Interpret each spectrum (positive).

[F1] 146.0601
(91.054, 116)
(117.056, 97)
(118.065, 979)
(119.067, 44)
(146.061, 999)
Composition C9H8NO+; not identified further. Estimated probability 1.00. Observed at 2.4 min.
Peaks: 146.061 = C9H8NO+ precursor; 118.065 = C8H8N+ (CO lost); 91.054 = C7H7+ (C2HNO lost)

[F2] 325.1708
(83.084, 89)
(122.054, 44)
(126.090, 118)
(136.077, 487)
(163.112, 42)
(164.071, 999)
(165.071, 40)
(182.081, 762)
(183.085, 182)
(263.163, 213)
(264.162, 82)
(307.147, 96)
No annotation. Observed at 1.7 min.

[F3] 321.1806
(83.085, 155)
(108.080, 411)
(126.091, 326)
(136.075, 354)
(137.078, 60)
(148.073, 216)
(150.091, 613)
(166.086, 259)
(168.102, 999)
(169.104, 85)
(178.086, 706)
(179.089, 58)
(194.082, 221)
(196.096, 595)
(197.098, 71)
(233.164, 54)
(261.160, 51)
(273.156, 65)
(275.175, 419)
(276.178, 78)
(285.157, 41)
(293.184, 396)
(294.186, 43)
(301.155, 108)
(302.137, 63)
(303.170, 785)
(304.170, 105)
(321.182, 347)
Composition C17H25N2O4+; not identified further. Estimated probability 1.00. Observed at 2.5 min.
Peaks: 321.182 = C17H25N2O4+ precursor; 303.170 = C17H23N2O3+ (H2O lost); 275.175 = C16H23N2O2+ (CH2O2 lost); 261.160 = C15H21N2O2+ (C2H4O2 lost); 233.164 = C14H21N2O+ (C3H4O3 lost); 196.096 = C10H14NO3+ (C7H11NO lost); 178.086 = C10H12NO2+ (C7H13NO2 lost); 168.102 = C9H14NO2+ (C8H11NO2 lost); 166.086 = C9H12NO2+ (C8H13NO2 lost); 150.091 = C9H12NO+ (C8H13NO3 lost); 136.075 = C8H10NO+ (C9H15NO3 lost); 126.091 = C7H12NO+ (C10H13NO3 lost); 108.080 = C7H10N+; 83.085 = C6H11+

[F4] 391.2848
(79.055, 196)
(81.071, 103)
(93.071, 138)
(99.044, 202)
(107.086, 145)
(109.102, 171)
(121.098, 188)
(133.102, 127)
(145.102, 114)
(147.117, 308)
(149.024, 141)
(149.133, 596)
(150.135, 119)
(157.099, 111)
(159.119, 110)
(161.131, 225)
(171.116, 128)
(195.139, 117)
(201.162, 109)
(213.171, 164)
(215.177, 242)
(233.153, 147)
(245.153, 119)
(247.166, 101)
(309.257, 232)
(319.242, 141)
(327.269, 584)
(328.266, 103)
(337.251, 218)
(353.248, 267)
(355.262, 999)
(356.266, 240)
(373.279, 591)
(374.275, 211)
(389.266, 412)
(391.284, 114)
Ion C24H39O4+, likely [M+H]+ of C24H38O4; structure open. Class: Steroids and steroid derivatives. Estimated probability 0.92. Observed at 3.4 min.
Peaks: 391.284 = C24H39O4+ precursor; 355.262 = C24H35O2+ (2 H2O lost); 337.251 = C24H33O+ (3 H2O lost); 327.269 = C23H35O+ (CH2O2 + H2O lost); 319.242 = C24H31+ (H8O4 lost); 309.257 = C23H33+ (CH6O4 lost); 245.153 = C16H21O2+ (C8H18O2 lost); 233.153 = C15H21O2+ (C9H18O2 lost); 171.116 = C13H15+; 149.133 = C11H17+; 147.117 = C11H15+; 133.102 = C10H13+; 109.102 = C8H13+; 107.086 = C8H11+; 99.044 = C5H7O2+; 93.071 = C7H9+; 81.071 = C6H9+; 79.055 = C6H7+
Ranked candidates for C24H38O4 [M+H]+: 12-Ketolithocholic acid, CC(CCC(=O)O)C1CCC2C3CCC4CC(O)CCC4(C)C3CC(=O)C12C: 0.20; 3beta-Hydroxy-11-oxo-5beta-cholan-24-oic Acid, CC(CCC(=O)O)C1CCC2C3CCC4CC(O)CCC4(C)C3C(=O)CC12C: 0.06; 3a,7k-chenodeoxy-cholic-acid, CC(CCC(=O)O)C1CCC2C3C(=O)CC4CC(O)CCC4(C)C3CCC12C: 0.06; 7beta-Hydroxy-12-oxo-5beta-cholan-24-oic Acid, CC(CCC(=O)O)C1CCC2C3C(O)CC4CCCCC4(C)C3CC(=O)C12C: 0.03; other: 0.65

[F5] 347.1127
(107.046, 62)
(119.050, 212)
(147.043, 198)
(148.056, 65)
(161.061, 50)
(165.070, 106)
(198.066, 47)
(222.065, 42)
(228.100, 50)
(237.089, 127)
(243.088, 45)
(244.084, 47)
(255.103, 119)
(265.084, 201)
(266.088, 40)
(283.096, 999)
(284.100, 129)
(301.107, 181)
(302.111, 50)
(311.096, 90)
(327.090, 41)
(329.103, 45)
Composition C18H19O7+; not identified further. This ion alone may not settle the call. Estimated probability 0.91. Observed at 2.4 min.
Peaks: 329.103 = C18H17O6+ (H2O lost); 301.107 = C17H17O5+ (CH2O2 lost); 283.096 = C17H15O4+ (CH2O2 + H2O lost); 165.070 = C13H9+ (C5H10O7 lost); 147.043 = C9H7O2+

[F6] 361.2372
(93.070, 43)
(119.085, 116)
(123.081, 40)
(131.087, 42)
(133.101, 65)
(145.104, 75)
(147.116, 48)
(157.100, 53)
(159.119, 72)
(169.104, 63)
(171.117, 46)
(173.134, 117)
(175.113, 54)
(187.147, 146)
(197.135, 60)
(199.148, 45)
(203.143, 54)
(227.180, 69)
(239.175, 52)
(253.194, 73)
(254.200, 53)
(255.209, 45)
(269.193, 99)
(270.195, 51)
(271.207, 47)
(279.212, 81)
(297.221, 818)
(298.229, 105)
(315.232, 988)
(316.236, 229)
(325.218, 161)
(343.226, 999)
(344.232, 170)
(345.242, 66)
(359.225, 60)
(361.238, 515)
Ion C22H33O4+, likely [M+H]+ of C22H32O4; structure open. Estimated probability 0.96. Observed at 3.2 min.
Peaks: 361.238 = C22H33O4+ precursor; 343.226 = C22H31O3+ (H2O lost); 315.232 = C21H31O2+ (CH2O2 lost); 298.229 = C21H30O+•; 297.221 = C21H29O+ (CH2O2 + H2O lost); 255.209 = C19H27+ (C3H6O4 lost); 203.143 = C14H19O+ (C8H14O3 lost); 199.148 = C15H19+ (C7H14O4 lost); 187.147 = C14H19+ (C8H14O4 lost); 171.117 = C13H15+ (C9H18O4 lost); 157.100 = C12H13+; 147.116 = C11H15+; 133.101 = C10H13+; 123.081 = C8H11O+; 119.085 = C9H11+; 93.070 = C7H9+
Ranked candidates for C22H32O4 [M+H]+: CC(C(=O)O)C1CCC2C3CCC4CC5CCC4(C)C3(O5)C(=O)CC12C: 0.10; CC(=O)C1(O)CCC2C3CC=C4CC(OC=O)CCC4(C)C3CCC21C: 0.03; CC(=O)C1(C(=O)O)CCC2C3CC=C4CC(O)CCC4(C)C3CCC21C: 0.03; other: 0.84

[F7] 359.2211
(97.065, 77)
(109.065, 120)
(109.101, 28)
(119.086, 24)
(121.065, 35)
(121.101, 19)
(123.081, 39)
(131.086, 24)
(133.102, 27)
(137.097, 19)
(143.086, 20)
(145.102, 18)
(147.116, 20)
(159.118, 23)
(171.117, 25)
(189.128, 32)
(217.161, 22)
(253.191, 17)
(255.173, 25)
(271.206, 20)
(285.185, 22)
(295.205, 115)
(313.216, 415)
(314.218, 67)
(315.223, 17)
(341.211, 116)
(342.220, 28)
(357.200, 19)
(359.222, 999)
Composition C22H31O4+; not identified further. Class: Steroids and steroid derivatives. Estimated probability 1.00. Observed at 3.0 min.
Peaks: 359.222 = C22H31O4+ precursor; 341.211 = C22H29O3+ (H2O lost); 313.216 = C21H29O2+ (CH2O2 lost); 295.205 = C21H27O+ (CH2O2 + H2O lost); 285.185 = C19H25O2+ (C3H6O2 lost); 271.206 = C19H27O+ (C3H4O3 lost); 255.173 = C18H23O+ (C4H8O3 lost); 189.128 = C13H17O+ (C9H14O3 lost); 171.117 = C13H15+ (C9H16O4 lost); 147.116 = C11H15+; 143.086 = C11H11+; 137.097 = C9H13O+; 131.086 = C10H11+; 123.081 = C8H11O+; 121.101 = C9H13+; 121.065 = C8H9O+; 119.086 = C9H11+; 109.101 = C8H13+; 109.065 = C7H9O+; 97.065 = C6H9O+

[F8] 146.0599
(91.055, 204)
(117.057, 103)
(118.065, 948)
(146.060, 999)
Composition C9H8NO+; not identified further. Estimated probability 1.00. Observed at 2.4 min.
Peaks: 146.060 = C9H8NO+ precursor; 118.065 = C8H8N+ (CO lost); 117.057 = C8H7N+•; 91.055 = C7H7+ (C2HNO lost)

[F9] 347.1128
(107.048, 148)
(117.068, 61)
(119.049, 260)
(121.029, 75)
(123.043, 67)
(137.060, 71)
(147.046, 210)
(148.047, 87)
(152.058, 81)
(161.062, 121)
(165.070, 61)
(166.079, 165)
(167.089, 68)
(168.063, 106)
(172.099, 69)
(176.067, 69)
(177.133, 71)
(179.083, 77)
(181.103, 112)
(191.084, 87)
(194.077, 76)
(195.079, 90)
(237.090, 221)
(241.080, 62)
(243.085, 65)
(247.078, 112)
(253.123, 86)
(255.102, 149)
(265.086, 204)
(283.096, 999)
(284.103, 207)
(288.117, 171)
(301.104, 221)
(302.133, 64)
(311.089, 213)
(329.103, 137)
Composition C18H19O7+; not identified further. Estimated probability 0.94. Observed at 2.4 min.
Peaks: 283.096 = C17H15O4+ (CH2O2 + H2O lost); 265.086 = C17H13O3+ (CH6O4 lost); 237.090 = C16H13O2+ (C2H6O5 lost); 165.070 = C13H9+ (C5H10O7 lost); 137.060 = C8H9O2+; 119.049 = C8H7O+; 107.048 = C7H7O+
Ranked candidates for C18H18O7 [M+H]+: Icacenone, O=C1CC2C(CC3OC(=O)C4C3C23COC4(O)C(O)C3)c2occc21: 0.15; other: 0.85

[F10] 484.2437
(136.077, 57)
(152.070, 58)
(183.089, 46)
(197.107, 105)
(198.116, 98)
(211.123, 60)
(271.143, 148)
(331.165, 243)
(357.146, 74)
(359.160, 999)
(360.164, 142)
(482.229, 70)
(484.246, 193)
Composition C26H34N3O6+; not identified further. Class: Tetrapyrroles and derivatives. May be an in-source fragment. Estimated probability 0.98. Observed at 2.8 min.
Peaks: 484.246 = C26H34N3O6+ precursor; 359.160 = C19H23N2O5+ (C7H11NO lost); 331.165 = C18H23N2O4+ (C8H11NO2 lost); 271.143 = C16H19N2O2+; 211.123 = C14H15N2+; 197.107 = C13H13N2+; 152.070 = C8H10NO2+

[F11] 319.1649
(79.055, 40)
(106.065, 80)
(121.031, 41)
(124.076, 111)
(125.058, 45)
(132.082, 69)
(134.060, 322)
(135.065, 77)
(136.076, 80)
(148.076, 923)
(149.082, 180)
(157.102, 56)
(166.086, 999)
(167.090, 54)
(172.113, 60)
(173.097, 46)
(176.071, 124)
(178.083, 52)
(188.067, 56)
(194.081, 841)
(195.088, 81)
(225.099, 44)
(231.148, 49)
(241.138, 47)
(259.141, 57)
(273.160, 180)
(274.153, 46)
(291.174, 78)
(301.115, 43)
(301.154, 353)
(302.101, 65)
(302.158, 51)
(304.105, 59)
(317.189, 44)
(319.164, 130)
Composition C17H23N2O4+; not identified further. Estimated probability 1.00. Observed at 2.5 min.
Peaks: 319.164 = C17H23N2O4+ precursor; 301.154 = C17H21N2O3+ (H2O lost); 273.160 = C16H21N2O2+ (CH2O2 lost); 231.148 = C14H19N2O+ (C3H4O3 lost); 194.081 = C10H12NO3+ (C7H11NO lost); 173.097 = C12H13O+ (C5H10N2O3 lost); 166.086 = C9H12NO2+ (C8H11NO2 lost); 149.082 = C9H11NO+•; 148.076 = C9H10NO+ (C8H13NO3 lost); 136.076 = C8H10NO+ (C9H13NO3 lost); 134.060 = C8H8NO+ (C9H15NO3 lost); 124.076 = C7H10NO+ (C10H13NO3 lost); 106.065 = C7H8N+; 79.055 = C6H7+

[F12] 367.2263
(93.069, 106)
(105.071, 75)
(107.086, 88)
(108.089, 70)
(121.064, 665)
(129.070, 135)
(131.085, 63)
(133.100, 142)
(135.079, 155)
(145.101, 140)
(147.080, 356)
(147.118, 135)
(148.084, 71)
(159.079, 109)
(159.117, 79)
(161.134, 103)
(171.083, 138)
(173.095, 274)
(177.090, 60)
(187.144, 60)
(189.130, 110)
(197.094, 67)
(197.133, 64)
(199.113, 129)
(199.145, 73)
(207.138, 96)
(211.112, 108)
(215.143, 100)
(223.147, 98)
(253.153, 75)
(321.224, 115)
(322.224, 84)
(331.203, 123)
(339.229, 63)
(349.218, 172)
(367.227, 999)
Composition C24H31O3+; not identified further. Class: Steroids and steroid derivatives. Estimated probability 1.00. Observed at 3.2 min.
Peaks: 223.147 = C17H19+ (C7H12O3 lost); 215.143 = C15H19O+ (C9H12O2 lost); 211.112 = C15H15O+ (C9H16O2 lost); 207.138 = C13H19O2+ (C11H12O lost); 197.133 = C15H17+ (C9H14O3 lost); 173.095 = C12H13O+ (C12H18O2 lost); 159.117 = C12H15+; 147.080 = C10H11O+; 145.101 = C11H13+; 133.100 = C10H13+; 131.085 = C10H11+; 129.070 = C10H9+; 121.064 = C8H9O+; 107.086 = C8H11+; 93.069 = C7H9+

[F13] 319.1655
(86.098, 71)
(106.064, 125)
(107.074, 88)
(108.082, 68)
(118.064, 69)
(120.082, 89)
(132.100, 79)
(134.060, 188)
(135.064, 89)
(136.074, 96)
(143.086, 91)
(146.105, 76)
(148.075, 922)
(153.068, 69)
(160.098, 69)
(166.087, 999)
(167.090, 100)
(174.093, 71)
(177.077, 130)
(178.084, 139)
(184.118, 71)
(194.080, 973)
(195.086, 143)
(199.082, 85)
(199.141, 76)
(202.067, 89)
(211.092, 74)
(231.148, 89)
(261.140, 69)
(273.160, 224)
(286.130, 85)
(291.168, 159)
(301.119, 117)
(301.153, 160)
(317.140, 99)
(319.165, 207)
Ion C17H23N2O4+, likely [M+H]+ of C17H22N2O4; structure open. Estimated probability 0.90. Observed at 2.5 min.
Peaks: 319.165 = C17H23N2O4+ precursor; 301.153 = C17H21N2O3+ (H2O lost); 273.160 = C16H21N2O2+ (CH2O2 lost); 231.148 = C14H19N2O+ (C3H4O3 lost); 194.080 = C10H12NO3+ (C7H11NO lost); 166.087 = C9H12NO2+ (C8H11NO2 lost); 148.075 = C9H10NO+ (C8H13NO3 lost); 143.086 = C11H11+ (C6H12N2O4 lost); 134.060 = C8H8NO+ (C9H15NO3 lost); 118.064 = C8H8N+; 106.064 = C7H8N+

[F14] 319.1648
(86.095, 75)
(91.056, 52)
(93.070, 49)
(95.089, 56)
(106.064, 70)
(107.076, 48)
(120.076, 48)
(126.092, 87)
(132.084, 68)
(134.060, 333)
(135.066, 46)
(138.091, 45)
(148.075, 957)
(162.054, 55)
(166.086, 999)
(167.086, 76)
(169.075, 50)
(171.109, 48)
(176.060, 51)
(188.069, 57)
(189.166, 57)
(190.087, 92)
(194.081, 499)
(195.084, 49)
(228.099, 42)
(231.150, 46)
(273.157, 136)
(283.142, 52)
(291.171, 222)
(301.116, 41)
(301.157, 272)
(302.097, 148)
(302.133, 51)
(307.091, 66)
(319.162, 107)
Ion C17H23N2O4+, likely [M+H]+ of C17H22N2O4; structure open. Estimated probability 0.91. Observed at 2.5 min.
Peaks: 319.162 = C17H23N2O4+ precursor; 291.171 = C16H23N2O3+ (CO lost); 194.081 = C10H12NO3+ (C7H11NO lost); 166.086 = C9H12NO2+ (C8H11NO2 lost); 162.054 = C9H8NO2+ (C8H15NO2 lost); 148.075 = C9H10NO+ (C8H13NO3 lost); 138.091 = C8H12NO+ (C9H11NO3 lost); 134.060 = C8H8NO+ (C9H15NO3 lost); 106.064 = C7H8N+; 93.070 = C7H9+

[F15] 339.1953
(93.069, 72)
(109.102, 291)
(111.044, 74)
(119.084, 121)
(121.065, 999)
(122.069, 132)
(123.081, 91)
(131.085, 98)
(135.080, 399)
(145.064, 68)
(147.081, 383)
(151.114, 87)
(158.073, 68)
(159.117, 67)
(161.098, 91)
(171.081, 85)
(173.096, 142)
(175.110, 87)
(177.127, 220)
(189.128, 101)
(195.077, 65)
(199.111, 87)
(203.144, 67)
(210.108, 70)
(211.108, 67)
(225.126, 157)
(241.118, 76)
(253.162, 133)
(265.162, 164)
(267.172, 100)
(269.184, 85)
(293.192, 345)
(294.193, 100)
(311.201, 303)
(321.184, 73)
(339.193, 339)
Composition C22H27O3+; not identified further. Class: Steroids and steroid derivatives. Estimated probability 1.00. Observed at 2.9 min.
Peaks: 339.193 = C22H27O3+ precursor; 321.184 = C22H25O2+ (H2O lost); 311.201 = C21H27O2+ (CO lost); 199.111 = C14H15O+ (C8H12O2 lost); 189.128 = C13H17O+ (C9H10O2 lost); 177.127 = C12H17O+ (C10H10O2 lost); 173.096 = C12H13O+ (C10H14O2 lost); 171.081 = C12H11O+ (C10H16O2 lost); 159.117 = C12H15+ (C10H12O3 lost); 147.081 = C10H11O+ (C12H16O2 lost); 145.064 = C10H9O+ (C12H18O2 lost); 135.080 = C9H11O+; 131.085 = C10H11+; 123.081 = C8H11O+; 121.065 = C8H9O+; 111.044 = C6H7O2+; 109.102 = C8H13+; 93.069 = C7H9+

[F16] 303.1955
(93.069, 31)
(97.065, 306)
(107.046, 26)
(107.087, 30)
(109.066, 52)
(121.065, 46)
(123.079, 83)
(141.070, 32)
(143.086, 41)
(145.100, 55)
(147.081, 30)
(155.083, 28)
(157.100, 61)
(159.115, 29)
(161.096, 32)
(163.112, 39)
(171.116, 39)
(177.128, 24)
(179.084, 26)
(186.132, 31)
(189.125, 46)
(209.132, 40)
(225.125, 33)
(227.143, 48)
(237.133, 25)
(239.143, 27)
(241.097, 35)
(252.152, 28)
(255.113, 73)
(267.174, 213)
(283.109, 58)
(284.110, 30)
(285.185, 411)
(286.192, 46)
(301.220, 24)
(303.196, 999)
Ion C19H27O3+, likely [M+H]+ of C19H26O3; structure open. Estimated probability 0.95. Observed at 2.7 min.
Peaks: 303.196 = C19H27O3+ precursor; 286.192 = C19H26O2+•; 285.185 = C19H25O2+ (H2O lost); 267.174 = C19H23O+ (2 H2O lost); 239.143 = C17H19O+ (C2H8O2 lost); 227.143 = C16H19O+ (C3H8O2 lost); 209.132 = C16H17+ (C3H10O3 lost); 177.128 = C12H17O+ (C7H10O2 lost); 171.116 = C13H15+ (C6H12O3 lost); 163.112 = C11H15O+ (C8H12O2 lost); 161.096 = C11H13O+ (C8H14O2 lost); 157.100 = C12H13+ (C7H14O3 lost); 147.081 = C10H11O+ (C9H16O2 lost); 143.086 = C11H11+ (C8H16O3 lost); 141.070 = C11H9+ (C8H18O3 lost); 121.065 = C8H9O+ (C11H18O2 lost); 97.065 = C6H9O+; 93.069 = C7H9+
Ranked candidates for C19H26O3 [M+H]+: 4-Androsten-11beta-ol-3,17-dione, CC12CC(O)C3C(CCC4=CC(=O)CCC43C)C1CCC2=O: 0.31; 9alpha-hydroxy-androst-4-ene-3,17-dione, CC12CCC3(O)C(CCC4=CC(=O)CCC43C)C1CCC2=O: 0.15; 12beta-hydroxyandrost-4-ene-3,17-dione, CC12CCC(=O)C=C1CCC1C2CC(O)C2(C)C(=O)CCC12: 0.13; CC12CCC3C4(C)CCC(=O)C=C4CCC3(O)C1CCC2=O: 0.10; other: 0.31

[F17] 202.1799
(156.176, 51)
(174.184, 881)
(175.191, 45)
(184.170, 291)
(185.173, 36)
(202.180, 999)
Ion C11H24NO2+, likely [M+H]+ of C11H23NO2; structure open. Estimated probability 0.97. Observed at 3.1 min.
Peaks: 202.180 = C11H24NO2+ precursor; 184.170 = C11H22NO+ (H2O lost); 174.184 = C10H24NO+ (CO lost)
Ranked candidates for C11H23NO2 [M+H]+: CCCCCCCCN(C=O)CCO (in silico): 0.18; other: 0.82

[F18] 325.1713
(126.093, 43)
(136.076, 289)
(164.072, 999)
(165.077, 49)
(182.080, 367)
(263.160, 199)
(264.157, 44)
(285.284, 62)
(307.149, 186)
Not annotated. Observed at 1.7 min.

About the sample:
Species: Homo sapiens
Acquired on: maXis
Material: feces (swab extract)
Extract: 90% ethanol
Data set: AMG 500 09202016
MassIVE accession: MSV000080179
